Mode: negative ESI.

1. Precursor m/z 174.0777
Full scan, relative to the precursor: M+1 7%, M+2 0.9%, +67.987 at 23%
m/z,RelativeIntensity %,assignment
75.0090,5.3,C2H3O3- (loss of C5H9NO)
102.0563,100.0,C4H8NO2- (loss of C3H4O2)
116.0720,3.2,
174.0777,2.8,C7H12NO4- (precursor)
Result: Ion C7H12NO4-, likely [M-H]- of C7H13NO4; structure open. Retention 1006 s. CE 37.

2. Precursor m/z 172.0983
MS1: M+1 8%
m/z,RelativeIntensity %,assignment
57.0345,7.9,C3H5O-
70.9892,13.0,
80.0545,3.4,
84.0819,45.6,C5H10N- (loss of C3H4O3)
85.0297,95.2,C4H5O2- (loss of C4H9NO)
86.0614,22.2,C4H8NO- (loss of C4H6O2)
99.1007,3.6,
99.9711,3.2,
100.8807,4.2,
128.0721,5.5,C6H10NO2- (loss of C2H4O)
172.0984,100.0,C8H14NO3- (precursor)
Result: The ion is C8H14NO3-. Retention 993 s. CE 37.

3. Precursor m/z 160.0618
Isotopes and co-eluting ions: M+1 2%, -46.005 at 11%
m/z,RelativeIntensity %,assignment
57.9933,5.1,CNO2-
59.0138,100.0,C2H3O2-
59.9245,3.3,
61.9883,8.7,
71.0303,21.9,
74.0249,31.3,C2H4NO2- (loss of C4H6O2)
82.0038,3.0,
85.0298,3.8,
Result: The ion is C6H10NO4-. Retention 1001 s. CE 37.

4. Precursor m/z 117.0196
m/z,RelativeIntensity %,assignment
65.0321,11.6,
73.0295,100.0,C3H5O2- (loss of CO2)
99.0090,12.0,C4H3O3- (loss of H2O)
117.0205,15.8,C4H5O4- (precursor)
Result: Ion C4H5O4-, likely [M-H]- of C4H6O4; structure open. Retention 1005 s. CE 37.
Ranked candidates for C4H6O4 [M-H]-: Succinic acid, O=C(O)CCC(=O)O: 0.43; CC(O)C(=O)C(=O)O: 0.05; other: 0.52

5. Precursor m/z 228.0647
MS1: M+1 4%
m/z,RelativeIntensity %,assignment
71.9487,3.6,
71.9520,3.8,
78.9592,100.0,O3P-
122.9859,3.7,
168.0436,64.2,C4H11NO4P- (loss of C2H4O2)
Result: The ion is C6H15NO6P-. Retention 987 s. CE 37.

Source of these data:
Organism: Mus musculus
MS platform: Thermo Q Exactive Plus Orbitrap
Sample metadata: treatment: 5 mM glutamine resupply after glutamine-free medium; genotype: GLS2 knockout; time: 60 min after glutamine; material: primary hepatocytes; chromatography: Other; HILICpak VT50 2D column (150 mm x 2.0 mm, 5 µm particle size, Shodex, Japan)
Project: GLS2KO vs WT mouse hepatocytes
Accession: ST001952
